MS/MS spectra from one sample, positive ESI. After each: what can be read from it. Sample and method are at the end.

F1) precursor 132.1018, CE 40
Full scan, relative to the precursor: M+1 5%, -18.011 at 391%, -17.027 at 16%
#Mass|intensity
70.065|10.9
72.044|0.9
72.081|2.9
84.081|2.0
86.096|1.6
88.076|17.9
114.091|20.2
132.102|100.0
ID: C6H13NO2, [M+H]+: 4-(2-Hydroxyethyl)morpholine or an isomer (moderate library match). OCCN1CCOCC1. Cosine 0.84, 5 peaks. Observed at 0.4 min.
Peak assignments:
- 70.065: C4H8N+ (C2H6O2 lost)
- 84.081: C5H10N+ (CH4O2 lost)
- 86.096: C5H12N+ (CH2O2 lost)
- 88.076: C4H10NO+ (C2H4O lost)
- 114.091: C6H12NO+ (H2O lost)
- 132.102: precursor

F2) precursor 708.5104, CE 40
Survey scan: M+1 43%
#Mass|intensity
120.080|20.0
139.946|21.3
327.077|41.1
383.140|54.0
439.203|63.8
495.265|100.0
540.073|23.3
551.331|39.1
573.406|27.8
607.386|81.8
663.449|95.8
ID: Unassigned. Observed at 0.3 min.

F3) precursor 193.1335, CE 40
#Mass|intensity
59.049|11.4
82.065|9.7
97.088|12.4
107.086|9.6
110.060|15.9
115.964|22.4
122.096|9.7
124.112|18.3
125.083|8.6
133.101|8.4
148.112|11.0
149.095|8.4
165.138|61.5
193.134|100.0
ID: Composition C11H17N2O+; not identified further. Estimated probability 0.94. Observed at 0.3 min.
Peak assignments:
- 59.049: C3H7O+ (C8H10N2 lost)
- 82.065: C5H8N+ (C6H9NO lost)
- 107.086: C8H11+ (C3H6N2O lost)
- 110.060: C6H8NO+ (C5H9N lost)
- 122.096: C8H12N+ (C3H5NO lost)
- 124.112: C8H14N+ (C3H3NO lost)
- 133.101: C10H13+ (CH4N2O lost)
- 148.112: C10H14N+ (CH3NO lost)
- 149.095: C10H13O+ (CH4N2 lost)
- 165.138: C10H17N2+ (CO lost)
- 193.134: precursor

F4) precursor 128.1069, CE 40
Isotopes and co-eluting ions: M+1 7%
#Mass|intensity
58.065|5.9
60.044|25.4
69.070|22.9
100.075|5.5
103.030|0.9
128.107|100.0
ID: Composition C7H14NO+; not identified further. Estimated probability 1.00. Observed at 0.4 min.
Peak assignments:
- 58.065: C3H8N+ (C4H6O lost)
- 60.044: C2H6NO+ (C5H8 lost)
- 69.070: C5H9+ (C2H5NO lost)
- 100.075: C5H10NO+ (C2H4 lost)
- 128.107: precursor

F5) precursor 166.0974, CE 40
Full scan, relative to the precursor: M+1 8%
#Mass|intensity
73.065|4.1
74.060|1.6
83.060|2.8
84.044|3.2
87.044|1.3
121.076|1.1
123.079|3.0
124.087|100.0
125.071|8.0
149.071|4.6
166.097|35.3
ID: Composition C8H12N3O+; not identified further. Estimated probability 0.99. Observed at 0.4 min.
Peak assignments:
- 73.065: C4H9O+ (C4H3N3 lost)
- 124.087: C6H10N3+ (C2H2O lost)
- 125.071: C6H9N2O+ (C2H3N lost)
- 149.071: C8H9N2O+ (NH3 lost)
- 166.097: precursor

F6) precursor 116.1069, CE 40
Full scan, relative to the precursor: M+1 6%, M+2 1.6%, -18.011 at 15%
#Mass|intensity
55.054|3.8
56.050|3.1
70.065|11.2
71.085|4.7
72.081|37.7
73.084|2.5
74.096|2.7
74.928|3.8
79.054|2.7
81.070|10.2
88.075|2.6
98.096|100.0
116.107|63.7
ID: Composition C6H14NO+; not identified further. Estimated probability 1.00. Observed at 0.4 min.
Peak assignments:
- 70.065: C4H8N+ (C2H6O lost)
- 71.085: C5H11+ (CH3NO lost)
- 72.081: C4H10N+ (C2H4O lost)
- 81.070: C6H9+ (H2O + NH3 lost)
- 98.096: C6H12N+ (H2O lost)
- 116.107: precursor

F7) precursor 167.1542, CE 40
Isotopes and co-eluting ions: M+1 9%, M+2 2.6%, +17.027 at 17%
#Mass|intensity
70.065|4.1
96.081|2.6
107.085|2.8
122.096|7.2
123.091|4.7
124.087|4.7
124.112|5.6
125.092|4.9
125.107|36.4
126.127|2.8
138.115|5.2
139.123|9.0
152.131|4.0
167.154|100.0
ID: Composition C10H19N2+; not identified further. Estimated probability 1.00. Observed at 0.4 min.
Peak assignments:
- 70.065: C4H8N+ (C6H11N lost)
- 96.081: C6H10N+ (C4H9N lost)
- 107.085: C8H11+ (C2H8N2 lost)
- 122.096: C8H12N+ (C2H7N lost)
- 123.091: C7H11N2+ (C3H8 lost)
- 124.112: C8H14N+ (C2H5N lost)
- 125.107: C7H13N2+ (C3H6 lost)
- 126.127: C8H16N+ (C2H3N lost)
- 139.123: C8H15N2+ (C2H4 lost)
- 167.154: precursor

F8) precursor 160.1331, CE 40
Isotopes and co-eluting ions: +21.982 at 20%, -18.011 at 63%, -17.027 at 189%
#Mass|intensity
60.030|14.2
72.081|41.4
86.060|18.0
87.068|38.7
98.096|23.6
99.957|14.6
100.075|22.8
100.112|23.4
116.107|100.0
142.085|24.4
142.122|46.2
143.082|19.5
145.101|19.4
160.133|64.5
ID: Composition C8H18NO2+; not identified further. Estimated probability 1.00. Observed at 0.4 min.
Peak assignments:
- 72.081: C4H10N+ (C4H8O2 lost)
- 86.060: C4H8NO+ (C4H10O lost)
- 98.096: C6H12N+ (C2H6O2 lost)
- 100.075: C5H10NO+ (C3H8O lost)
- 100.112: C6H14N+ (C2H4O2 lost)
- 116.107: C6H14NO+ (C2H4O lost)
- 142.122: C8H16NO+ (H2O lost)
- 160.133: precursor

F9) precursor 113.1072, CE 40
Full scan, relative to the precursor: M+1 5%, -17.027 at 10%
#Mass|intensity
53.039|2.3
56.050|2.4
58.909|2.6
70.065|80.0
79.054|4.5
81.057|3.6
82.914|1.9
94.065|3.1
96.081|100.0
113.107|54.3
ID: Composition C6H13N2+; not identified further. Estimated probability 1.00. Observed at 0.4 min.
Peak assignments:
- 70.065: C4H8N+ (C2H5N lost)
- 96.081: C6H10N+ (NH3 lost)
- 113.107: precursor

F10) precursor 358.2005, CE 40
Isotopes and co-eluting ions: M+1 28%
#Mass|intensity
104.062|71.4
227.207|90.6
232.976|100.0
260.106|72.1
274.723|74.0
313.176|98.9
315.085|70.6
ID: Unassigned. Observed at 0.3 min.

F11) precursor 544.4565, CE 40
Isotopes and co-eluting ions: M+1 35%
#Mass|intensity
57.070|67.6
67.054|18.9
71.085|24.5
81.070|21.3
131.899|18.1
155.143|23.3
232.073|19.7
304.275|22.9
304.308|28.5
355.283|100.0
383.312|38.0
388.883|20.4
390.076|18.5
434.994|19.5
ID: Ion formula probably C31H62NO6+. Observed at 0.4 min.
Peak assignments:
- 57.070: C4H9+
- 67.054: C5H7+
- 71.085: C5H11+
- 81.070: C6H9+
- 155.143: C10H19O+
- 355.283: C21H39O4+ (C10H23NO2 lost)

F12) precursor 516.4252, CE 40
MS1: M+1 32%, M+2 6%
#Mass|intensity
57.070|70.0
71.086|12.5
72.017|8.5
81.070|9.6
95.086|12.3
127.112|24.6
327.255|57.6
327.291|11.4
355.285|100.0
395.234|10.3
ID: Ion C29H58NO6+, likely [M+NH4]+ of C29H54O6; structure open. Class: Glycerolipids. Estimated probability 0.96. Observed at 0.4 min.
Peak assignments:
- 57.070: C4H9+
- 71.086: C5H11+
- 81.070: C6H9+
- 95.086: C7H11+
- 127.112: C8H15O+
- 355.285: C21H39O4+ (C8H19NO2 lost)

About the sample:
Acquired on: Thermo Q Exactive HF-X Orbitrap
This injection: run type: pooled QC; method: data-dependent MS/MS, positive mode; chromatography: HILIC; SeQuant ZIC- pHILIC (150 x 2.1mm,5um); material: Brain
Data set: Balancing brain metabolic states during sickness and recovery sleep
